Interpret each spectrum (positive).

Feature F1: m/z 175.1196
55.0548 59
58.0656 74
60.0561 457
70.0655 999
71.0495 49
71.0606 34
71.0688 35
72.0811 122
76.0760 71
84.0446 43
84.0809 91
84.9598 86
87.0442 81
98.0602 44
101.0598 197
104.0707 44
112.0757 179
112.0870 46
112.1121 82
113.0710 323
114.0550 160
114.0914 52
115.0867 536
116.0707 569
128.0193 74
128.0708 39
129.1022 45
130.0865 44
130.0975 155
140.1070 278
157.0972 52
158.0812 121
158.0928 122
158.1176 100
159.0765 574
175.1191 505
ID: Ion formula C6H15N4O2+; adduct and structure open. May be an in-source fragment. Estimated probability 1.00. tR 0.3 min.
Fragment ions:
  175.1191: C6H15N4O2+ precursor
  158.0928: C6H12N3O2+ (loss of NH3)
  130.0975: C5H12N3O+ (loss of CH3NO)
  116.0707: C5H10NO2+ (loss of CH5N3)
  115.0867: C5H11N2O+ (loss of CH4N2O)
  114.0550: C5H8NO2+ (loss of CH7N3)
  113.0710: C5H9N2O+ (loss of CH6N2O)
  112.0870: C5H10N3+ (loss of CH5NO2)
  104.0707: C4H10NO2+ (loss of C2H5N3)
  98.0602: C5H8NO+ (loss of CH7N3O)
  87.0442: C4H7O2+ (loss of C2H8N4)
  84.0809: C5H10N+ (loss of CH5N3O2)
  84.0446: C4H6NO+ (loss of C2H9N3O)
  76.0760: C3H10NO+ (loss of C3H5N3O)
  72.0811: C4H10N+
  71.0495: C4H7O+
  70.0655: C4H8N+
  58.0656: C3H8N+
  55.0548: C4H7+

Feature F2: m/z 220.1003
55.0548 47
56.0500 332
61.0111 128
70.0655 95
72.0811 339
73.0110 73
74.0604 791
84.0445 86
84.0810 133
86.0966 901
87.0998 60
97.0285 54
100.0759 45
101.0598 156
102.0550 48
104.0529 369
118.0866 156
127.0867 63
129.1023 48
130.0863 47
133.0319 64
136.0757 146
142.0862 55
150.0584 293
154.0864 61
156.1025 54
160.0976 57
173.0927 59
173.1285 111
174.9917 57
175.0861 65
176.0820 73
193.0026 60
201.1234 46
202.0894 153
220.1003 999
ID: C9H18NO3S+; most likely C9H17NO3S as [M+H]+. No structure assigned. Estimated probability 0.76. tR 0.4 min.
Fragment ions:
  220.1003: C9H18NO3S+ precursor
  202.0894: C9H16NO2S+ (loss of H2O)
  160.0976: C7H14NO3+ (loss of C2H4S)
  156.1025: C8H14NO2+ (loss of CH4OS)
  154.0864: C8H12NO2+ (loss of CH6OS)
  150.0584: C5H12NO2S+ (loss of C4H6O)
  142.0862: C7H12NO2+ (loss of C2H6OS)
  136.0757: C8H10NO+ (loss of CH8O2S)
  133.0319: C5H9O2S+ (loss of C4H9NO)
  130.0863: C6H12NO2+ (loss of C3H6OS)
  118.0866: C5H12NO2+
  104.0529: C4H10NS+
  102.0550: C4H8NO2+
  101.0598: C5H9O2+
  100.0759: C5H10NO+
  97.0285: C5H5O2+
  86.0966: C5H12N+
  84.0810: C5H10N+
  84.0445: C4H6NO+
  74.0604: C3H8NO+
  73.0110: C3H5S+
  72.0811: C4H10N+
  70.0655: C4H8N+
  61.0111: C2H5S+
  56.0500: C3H6N+
  55.0548: C4H7+

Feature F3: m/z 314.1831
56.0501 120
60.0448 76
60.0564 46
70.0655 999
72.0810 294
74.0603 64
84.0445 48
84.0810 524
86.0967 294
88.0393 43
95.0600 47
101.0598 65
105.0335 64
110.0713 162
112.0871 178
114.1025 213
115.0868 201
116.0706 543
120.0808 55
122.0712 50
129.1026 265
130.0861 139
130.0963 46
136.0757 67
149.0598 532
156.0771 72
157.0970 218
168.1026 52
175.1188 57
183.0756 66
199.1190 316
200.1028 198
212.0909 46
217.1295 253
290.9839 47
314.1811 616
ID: C13H24N5O4+; most likely C13H23N5O4 as [M+H]+. No structure assigned. Estimated probability 0.98. tR 0.5 min.
Structure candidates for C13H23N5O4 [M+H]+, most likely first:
  0.15 CC(=O)NC(CCCNC(=N)N)C(=O)N1CCCC1C(=O)O (in silico)
  0.85 other
Fragment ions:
  314.1811: C13H24N5O4+ precursor
  217.1295: C8H17N4O3+ (loss of C5H7NO)
  212.0909: C10H14NO4+
  200.1028: C8H14N3O3+
  199.1190: C8H15N4O2+
  183.0756: C8H11N2O3+
  175.1188: C6H15N4O2+
  168.1026: C9H14NO2+
  157.0970: C7H13N2O2+
  156.0771: C6H10N3O2+
  149.0598: C9H9O2+
  136.0757: C8H10NO+
  130.0861: C6H12NO2+
  129.1026: C6H13N2O+
  122.0712: C6H8N3+
  120.0808: C8H10N+
  116.0706: C5H10NO2+
  115.0868: C5H11N2O+
  114.1025: C5H12N3+
  112.0871: C5H10N3+
  110.0713: C5H8N3+
  105.0335: C7H5O+
  101.0598: C5H9O2+
  95.0600: C5H7N2+
  88.0393: C3H6NO2+
  86.0967: C5H12N+
  84.0810: C5H10N+
  84.0445: C4H6NO+
  74.0603: C3H8NO+
  72.0810: C4H10N+
  70.0655: C4H8N+
  60.0448: C2H6NO+
  56.0501: C3H6N+

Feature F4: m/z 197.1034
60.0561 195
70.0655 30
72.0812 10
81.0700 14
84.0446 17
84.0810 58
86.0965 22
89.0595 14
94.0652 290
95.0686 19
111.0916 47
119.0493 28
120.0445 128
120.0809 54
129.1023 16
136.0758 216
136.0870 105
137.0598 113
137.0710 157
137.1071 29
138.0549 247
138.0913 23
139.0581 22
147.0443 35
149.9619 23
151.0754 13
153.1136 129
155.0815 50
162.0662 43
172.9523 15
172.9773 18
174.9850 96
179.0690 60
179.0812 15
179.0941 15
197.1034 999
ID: C8H13N4O2+; most likely C8H12N4O2 as [M+H]+. No structure assigned. Estimated probability 0.90. tR 0.6 min.
Fragment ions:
  197.1034: C8H13N4O2+ precursor
  179.0941: C8H11N4O+ (loss of H2O)
  179.0690: C8H9N3O2+•
  162.0662: C8H8N3O+ (loss of H2O + NH3)
  155.0815: C7H11N2O2+ (loss of CH2N2)
  153.1136: C7H13N4+ (loss of CO2)
  138.0549: C7H8NO2+ (loss of CH5N3)
  137.0710: C7H9N2O+ (loss of CH4N2O)
  136.0870: C7H10N3+ (loss of CH3NO2)
  129.1023: C6H13N2O+ (loss of C2N2O)
  120.0445: C7H6NO+ (loss of CH7N3O)
  111.0916: C6H11N2+ (loss of C2H2N2O2)
  94.0652: C6H8N+
  86.0965: C5H12N+
  84.0810: C5H10N+
  84.0446: C4H6NO+
  81.0700: C6H9+
  70.0655: C4H8N+

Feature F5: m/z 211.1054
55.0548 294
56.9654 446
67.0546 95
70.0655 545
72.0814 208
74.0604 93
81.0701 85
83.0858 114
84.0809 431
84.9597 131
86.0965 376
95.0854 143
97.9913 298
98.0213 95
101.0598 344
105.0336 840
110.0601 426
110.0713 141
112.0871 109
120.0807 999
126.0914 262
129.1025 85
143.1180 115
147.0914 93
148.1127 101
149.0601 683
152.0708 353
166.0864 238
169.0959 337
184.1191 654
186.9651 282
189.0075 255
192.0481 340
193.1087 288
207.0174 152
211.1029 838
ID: C8H16N2NaO3+; most likely C8H16N2O3 as [M+Na]+. No structure assigned. This ion alone may not settle the call. Estimated probability 0.93. tR 0.7 min.
Fragment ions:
  169.0959: C6H14N2NaO2+ (loss of C2H2O)
  152.0708: C8H10NO2+ (loss of H6NNaO)
  143.1180: C7H15N2O+ (loss of CHNaO2)
  129.1025: C6H13N2O+ (loss of C2H3NaO2)
  126.0914: C7H12NO+ (loss of CH4NNaO2)
  120.0807: C8H10N+ (loss of H6NNaO3)
  110.0601: C6H8NO+
  105.0336: C7H5O+
  101.0598: C5H9O2+
  98.0213: C2H5NNaO2+
  95.0854: C7H11+
  86.0965: C5H12N+
  84.0809: C5H10N+
  83.0858: C6H11+
  81.0701: C6H9+
  74.0604: C3H8NO+
  72.0814: C4H10N+
  70.0655: C4H8N+
  67.0546: C5H7+
  55.0548: C4H7+

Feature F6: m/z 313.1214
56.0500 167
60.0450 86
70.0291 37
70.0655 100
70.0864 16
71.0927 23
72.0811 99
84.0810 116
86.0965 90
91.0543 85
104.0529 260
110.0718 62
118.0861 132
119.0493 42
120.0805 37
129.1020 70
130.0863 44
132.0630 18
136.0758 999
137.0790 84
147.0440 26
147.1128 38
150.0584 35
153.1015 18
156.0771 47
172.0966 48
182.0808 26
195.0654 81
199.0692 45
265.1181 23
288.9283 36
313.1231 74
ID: C14H21N2O4S+; most likely C14H20N2O4S as [M+H]+. No structure assigned. Likely class: Carboxylic acids and derivatives. Estimated probability 0.95. tR 0.9 min.
Structure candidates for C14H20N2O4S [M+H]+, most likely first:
  0.09 Tyr-Met, CSCCC(NC(=O)C(N)Cc1ccc(O)cc1)C(=O)O
  0.09 Methionyl-tyrosine, CSCCC(N)C(=O)NC(Cc1ccc(O)cc1)C(=O)O
  0.82 other
Fragment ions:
  313.1231: C14H21N2O4S+ precursor
  195.0654: C10H11O4+
  172.0966: C8H14NO3+
  136.0758: C8H10NO+
  130.0863: C6H12NO2+
  129.1020: C6H13N2O+
  119.0493: C8H7O+
  118.0861: C5H12NO2+
  104.0529: C4H10NS+
  91.0543: C7H7+
  86.0965: C5H12N+
  84.0810: C5H10N+
  72.0811: C4H10N+
  70.0655: C4H8N+
  60.0450: C2H6NO+
  56.0500: C3H6N+

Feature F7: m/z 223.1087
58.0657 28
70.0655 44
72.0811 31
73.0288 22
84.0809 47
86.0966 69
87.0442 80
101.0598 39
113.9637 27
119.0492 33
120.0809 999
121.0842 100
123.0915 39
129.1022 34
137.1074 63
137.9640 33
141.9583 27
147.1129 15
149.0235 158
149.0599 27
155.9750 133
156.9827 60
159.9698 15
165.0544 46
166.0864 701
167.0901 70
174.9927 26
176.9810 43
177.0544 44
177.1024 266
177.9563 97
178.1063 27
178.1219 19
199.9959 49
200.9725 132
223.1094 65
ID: C11H15N2O3+; most likely C11H14N2O3 as [M+H]+. No structure assigned. Estimated probability 0.76. tR 0.9 min.
Structure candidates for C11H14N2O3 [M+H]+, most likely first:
  0.10 Glycyl-phenylalanine, NCC(=O)NC(Cc1ccccc1)C(=O)O
  0.90 other
Fragment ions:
  223.1094: C11H15N2O3+ precursor
  177.1024: C10H13N2O+ (loss of CH2O2)
  177.0544: C10H9O3+ (loss of CH6N2)
  166.0864: C9H12NO2+ (loss of C2H3NO)
  165.0544: C9H9O3+ (loss of C2H6N2)
  149.0235: C8H5O3+ (loss of C3H10N2)
  137.1074: C8H13N2+ (loss of C3H2O3)
  120.0809: C8H10N+
  87.0442: C4H7O2+
  86.0966: C5H12N+
  84.0809: C5H10N+
  70.0655: C4H8N+

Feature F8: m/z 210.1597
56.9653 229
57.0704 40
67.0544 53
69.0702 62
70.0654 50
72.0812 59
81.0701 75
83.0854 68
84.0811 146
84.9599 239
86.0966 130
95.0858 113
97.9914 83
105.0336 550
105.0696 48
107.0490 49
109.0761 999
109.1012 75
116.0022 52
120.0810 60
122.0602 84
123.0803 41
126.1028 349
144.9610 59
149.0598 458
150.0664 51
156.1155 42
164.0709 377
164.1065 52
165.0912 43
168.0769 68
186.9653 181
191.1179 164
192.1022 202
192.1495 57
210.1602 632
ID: C11H20N3O+; most likely C11H19N3O as [M+H]+. No structure assigned. Estimated probability 0.97. tR 0.9 min.
Fragment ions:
  210.1602: C11H20N3O+ precursor
  192.1495: C11H18N3+ (loss of H2O)
  164.1065: C10H14NO+ (loss of CH6N2)
  126.1028: C6H12N3+ (loss of C5H8O)
  123.0803: C8H11O+ (loss of C3H9N3)
  122.0602: C7H8NO+ (loss of C4H12N2)
  120.0810: C8H10N+ (loss of C3H10N2O)
  109.1012: C8H13+
  109.0761: C6H9N2+
  107.0490: C7H7O+
  105.0696: C8H9+
  105.0336: C7H5O+
  95.0858: C7H11+
  86.0966: C5H12N+
  84.0811: C5H10N+
  83.0854: C6H11+
  81.0701: C6H9+
  72.0812: C4H10N+
  70.0654: C4H8N+
  69.0702: C5H9+
  67.0544: C5H7+

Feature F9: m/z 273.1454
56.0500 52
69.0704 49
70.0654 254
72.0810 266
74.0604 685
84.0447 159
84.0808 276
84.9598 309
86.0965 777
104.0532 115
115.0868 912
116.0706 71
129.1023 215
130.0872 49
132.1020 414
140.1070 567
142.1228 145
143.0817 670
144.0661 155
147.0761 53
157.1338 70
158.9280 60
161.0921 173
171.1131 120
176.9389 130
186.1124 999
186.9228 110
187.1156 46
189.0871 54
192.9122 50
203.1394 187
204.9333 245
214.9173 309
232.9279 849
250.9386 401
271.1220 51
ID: C12H21N2O5+; most likely C12H20N2O5 as [M+H]+. No structure assigned. Likely class: Carboxylic acids and derivatives. Estimated probability 0.92. tR 1.0 min.
Fragment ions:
  203.1394: C9H19N2O3+ (loss of C3H2O2)
  189.0871: C7H13N2O4+ (loss of C5H8O)
  186.1124: C9H16NO3+ (loss of C3H5NO2)
  171.1131: C8H15N2O2+
  161.0921: C6H13N2O3+
  157.1338: C8H17N2O+
  147.0761: C5H11N2O3+
  144.0661: C6H10NO3+
  143.0817: C6H11N2O2+
  142.1228: C8H16NO+
  140.1070: C8H14NO+
  132.1020: C6H14NO2+
  130.0872: C6H12NO2+
  129.1023: C6H13N2O+
  116.0706: C5H10NO2+
  115.0868: C5H11N2O+
  86.0965: C5H12N+
  84.0808: C5H10N+
  84.0447: C4H6NO+
  74.0604: C3H8NO+
  72.0810: C4H10N+
  70.0654: C4H8N+
  69.0704: C5H9+
  56.0500: C3H6N+

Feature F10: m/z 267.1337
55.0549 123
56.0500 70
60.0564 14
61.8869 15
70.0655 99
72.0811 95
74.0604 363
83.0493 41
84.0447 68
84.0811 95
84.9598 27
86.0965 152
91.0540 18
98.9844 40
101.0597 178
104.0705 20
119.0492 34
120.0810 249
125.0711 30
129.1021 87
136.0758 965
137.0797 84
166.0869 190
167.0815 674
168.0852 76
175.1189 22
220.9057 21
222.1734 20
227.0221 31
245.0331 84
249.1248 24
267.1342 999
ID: C13H19N2O4+; most likely C13H18N2O4 as [M+H]+. No structure assigned. Estimated probability 0.96. tR 1.0 min.
Fragment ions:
  267.1342: C13H19N2O4+ precursor
  167.0815: C8H11N2O2+
  166.0869: C9H12NO2+
  136.0758: C8H10NO+
  129.1021: C6H13N2O+
  120.0810: C8H10N+
  101.0597: C5H9O2+
  86.0965: C5H12N+
  84.0811: C5H10N+
  84.0447: C4H6NO+
  83.0493: C5H7O+
  74.0604: C3H8NO+
  72.0811: C4H10N+
  70.0655: C4H8N+
  56.0500: C3H6N+
  55.0549: C4H7+

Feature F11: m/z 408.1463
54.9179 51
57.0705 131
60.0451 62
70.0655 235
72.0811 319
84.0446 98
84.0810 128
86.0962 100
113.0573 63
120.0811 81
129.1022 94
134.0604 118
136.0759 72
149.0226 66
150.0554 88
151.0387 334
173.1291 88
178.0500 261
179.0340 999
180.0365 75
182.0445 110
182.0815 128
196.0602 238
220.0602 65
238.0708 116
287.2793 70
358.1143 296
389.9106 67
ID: C16H26NO11+; most likely C16H25NO11 as [M+H]+. No structure assigned. Estimated probability 0.93. tR 1.2 min.
Structure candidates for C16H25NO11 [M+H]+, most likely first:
  0.06 COC1(C(=O)O)CC(O)C(NC(C)=O)C(C(OC(C)=O)C(O)COC(C)=O)O1 (in silico)
  0.03 COC1(C(=O)O)CC(OC(C)=O)C(NC(C)=O)C(C(O)C(O)COC(C)=O)O1
  0.03 COC(COC(C)=O)C(OC(C)=O)C1OC(O)(C(=O)O)CC(O)C1NC(C)=O (in silico)
  0.88 other
Fragment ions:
  358.1143: C15H20NO9+ (loss of CH6O2)
  220.0602: C11H10NO4+
  196.0602: C9H10NO4+
  182.0815: C9H12NO3+
  182.0445: C8H8NO4+
  179.0340: C9H7O4+
  178.0500: C9H8NO3+
  151.0387: C8H7O3+
  150.0554: C8H8NO2+
  149.0226: C8H5O3+
  136.0759: C8H10NO+
  134.0604: C8H8NO+
  120.0811: C8H10N+
  86.0962: C5H12N+
  84.0810: C5H10N+
  84.0446: C4H6NO+
  72.0811: C4H10N+
  70.0655: C4H8N+
  60.0451: C2H6NO+
  57.0705: C4H9+

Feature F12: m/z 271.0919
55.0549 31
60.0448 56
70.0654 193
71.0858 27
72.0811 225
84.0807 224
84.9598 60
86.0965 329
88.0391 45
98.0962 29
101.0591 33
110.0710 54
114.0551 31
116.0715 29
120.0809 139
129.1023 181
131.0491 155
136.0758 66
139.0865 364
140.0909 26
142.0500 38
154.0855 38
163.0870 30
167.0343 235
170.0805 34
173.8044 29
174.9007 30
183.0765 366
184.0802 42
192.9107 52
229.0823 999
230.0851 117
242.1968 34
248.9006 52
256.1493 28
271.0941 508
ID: Ion formula C11H15N2O6+; adduct and structure open. Estimated probability 0.90. tR 1.5 min.
Fragment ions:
  271.0941: C11H15N2O6+ precursor
  229.0823: C9H13N2O5+ (loss of C2H2O)
  183.0765: C8H11N2O3+ (loss of C3H4O3)
  167.0343: C8H7O4+
  139.0865: C7H11N2O+
  136.0758: C8H10NO+
  131.0491: C9H7O+
  120.0809: C8H10N+
  88.0391: C3H6NO2+
  86.0965: C5H12N+
  84.0807: C5H10N+
  72.0811: C4H10N+
  70.0654: C4H8N+
  60.0448: C2H6NO+

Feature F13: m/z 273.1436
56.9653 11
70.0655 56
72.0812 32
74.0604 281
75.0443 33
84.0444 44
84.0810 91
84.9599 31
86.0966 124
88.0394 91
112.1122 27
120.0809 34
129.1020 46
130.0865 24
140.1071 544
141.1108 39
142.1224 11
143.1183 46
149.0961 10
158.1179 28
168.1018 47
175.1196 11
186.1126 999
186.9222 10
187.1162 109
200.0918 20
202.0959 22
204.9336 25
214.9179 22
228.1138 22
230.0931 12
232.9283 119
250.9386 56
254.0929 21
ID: C12H21N2O5+; most likely C12H20N2O5 as [M+H]+. No structure assigned. Estimated probability 0.93. tR 1.7 min.
Fragment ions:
  186.1126: C9H16NO3+ (loss of C3H5NO2)
  168.1018: C9H14NO2+
  143.1183: C7H15N2O+
  140.1071: C8H14NO+
  129.1020: C6H13N2O+
  88.0394: C3H6NO2+
  86.0966: C5H12N+
  84.0810: C5H10N+
  84.0444: C4H6NO+
  74.0604: C3H8NO+
  70.0655: C4H8N+

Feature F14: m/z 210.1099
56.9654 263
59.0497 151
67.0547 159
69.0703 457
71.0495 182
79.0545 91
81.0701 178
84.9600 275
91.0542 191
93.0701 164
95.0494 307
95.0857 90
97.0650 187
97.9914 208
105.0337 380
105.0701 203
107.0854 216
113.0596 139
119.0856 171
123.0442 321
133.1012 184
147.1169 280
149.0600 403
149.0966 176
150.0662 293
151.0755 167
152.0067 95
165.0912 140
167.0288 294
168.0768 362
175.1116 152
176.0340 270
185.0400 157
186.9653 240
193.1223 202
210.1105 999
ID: Ion formula C9H17NNaO3+; adduct and structure open. This ion alone may not settle the call. Estimated probability 0.98. tR 1.9 min.
Fragment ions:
  210.1105: C9H17NNaO3+ precursor
  151.0755: C9H11O2+ (loss of H6NNaO)
  123.0442: C7H7O2+ (loss of C2H10NNaO)
  119.0856: C9H11+ (loss of H6NNaO3)
  113.0596: C6H9O2+ (loss of C3H8NNaO)
  107.0854: C8H11+
  105.0701: C8H9+
  105.0337: C7H5O+
  97.0650: C6H9O+
  95.0857: C7H11+
  95.0494: C6H7O+
  93.0701: C7H9+
  91.0542: C7H7+
  81.0701: C6H9+
  79.0545: C6H7+
  71.0495: C4H7O+
  69.0703: C5H9+
  67.0547: C5H7+
  59.0497: C3H7O+

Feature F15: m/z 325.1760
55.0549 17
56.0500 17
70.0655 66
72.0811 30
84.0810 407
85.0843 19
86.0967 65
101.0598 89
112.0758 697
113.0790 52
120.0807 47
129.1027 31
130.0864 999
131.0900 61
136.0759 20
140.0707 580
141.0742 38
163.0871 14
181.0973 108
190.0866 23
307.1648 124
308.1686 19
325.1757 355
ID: Tentative composition C16H25N2O5+. Estimated probability 0.63. tR 2.0 min.
Fragment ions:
  325.1757: C16H25N2O5+ precursor
  307.1648: C16H23N2O4+ (loss of H2O)
  181.0973: C9H13N2O2+
  140.0707: C7H10NO2+
  130.0864: C6H12NO2+
  120.0807: C8H10N+
  112.0758: C6H10NO+
  101.0598: C5H9O2+
  86.0967: C5H12N+
  84.0810: C5H10N+
  70.0655: C4H8N+

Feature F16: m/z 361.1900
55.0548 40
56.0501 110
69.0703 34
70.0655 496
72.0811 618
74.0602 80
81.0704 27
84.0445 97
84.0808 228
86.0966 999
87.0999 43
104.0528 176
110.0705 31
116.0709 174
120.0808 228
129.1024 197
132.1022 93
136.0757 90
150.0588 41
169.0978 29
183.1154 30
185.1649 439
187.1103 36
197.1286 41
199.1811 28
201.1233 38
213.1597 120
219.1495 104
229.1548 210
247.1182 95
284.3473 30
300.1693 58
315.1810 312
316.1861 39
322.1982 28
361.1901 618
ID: Ion formula C18H25N4O4+; adduct and structure open. Estimated probability 0.92. tR 2.1 min.
Fragment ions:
  361.1901: C18H25N4O4+ precursor
  315.1810: C17H23N4O2+ (loss of CH2O2)
  300.1693: C17H22N3O2+ (loss of CH3NO2)
  247.1182: C12H15N4O2+
  229.1548: C11H21N2O3+
  219.1495: C13H19N2O+
  213.1597: C11H21N2O2+
  197.1286: C10H17N2O2+
  185.1649: C10H21N2O+
  136.0757: C8H10NO+
  132.1022: C6H14NO2+
  129.1024: C6H13N2O+
  120.0808: C8H10N+
  116.0709: C5H10NO2+
  86.0966: C5H12N+
  84.0808: C5H10N+
  84.0445: C4H6NO+
  74.0602: C3H8NO+
  72.0811: C4H10N+
  70.0655: C4H8N+
  56.0501: C3H6N+
  55.0548: C4H7+

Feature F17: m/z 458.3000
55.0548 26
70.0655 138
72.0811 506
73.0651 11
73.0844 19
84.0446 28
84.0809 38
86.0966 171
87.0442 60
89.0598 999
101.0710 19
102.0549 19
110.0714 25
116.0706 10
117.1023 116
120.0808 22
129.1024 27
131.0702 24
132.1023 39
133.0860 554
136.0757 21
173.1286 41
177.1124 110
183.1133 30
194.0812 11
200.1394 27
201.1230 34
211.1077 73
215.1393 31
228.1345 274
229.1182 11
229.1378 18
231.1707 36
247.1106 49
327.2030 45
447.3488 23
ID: C21H40N5O6+; most likely C21H39N5O6 as [M+H]+. No structure assigned. Estimated probability 0.99. tR 2.2 min.
Fragment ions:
  327.2030: C15H27N4O4+
  228.1345: C10H18N3O3+
  211.1077: C10H15N2O3+
  173.1286: C8H17N2O2+
  117.1023: C5H13N2O+
  87.0442: C4H7O2+
  86.0966: C5H12N+
  72.0811: C4H10N+
  70.0655: C4H8N+

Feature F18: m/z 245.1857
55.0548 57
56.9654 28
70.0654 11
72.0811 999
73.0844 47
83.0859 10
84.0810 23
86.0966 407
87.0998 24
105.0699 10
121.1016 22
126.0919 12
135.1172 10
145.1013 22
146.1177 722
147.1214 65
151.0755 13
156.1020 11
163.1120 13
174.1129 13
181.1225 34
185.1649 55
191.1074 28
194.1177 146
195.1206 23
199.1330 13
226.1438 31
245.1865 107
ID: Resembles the [M+H]+ spectrum of Valylproline (CC(C)C(N)C(=O)N1CCCC1C(=O)O, m/z 215.1390); the precursor differs by +C2H6. 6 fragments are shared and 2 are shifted. Likely C12H24N2O3, observed as [M+H]+. Treat the relationship as a lead only. tR 2.3 min.
Fragment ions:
  245.1865: C12H25N2O3+ precursor
  146.1177: C7H16NO2+ (loss of C5H9NO)
  86.0966: C5H12N+
  84.0810: C5H10N+
  72.0811: C4H10N+
  70.0654: C4H8N+
  55.0548: C4H7+

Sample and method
Organism: Rattus norvegicus
Mass spectrometer: Q Exactive
Material: feces
Project: ONR RatStudy
Keywords: Sleep Deprivation
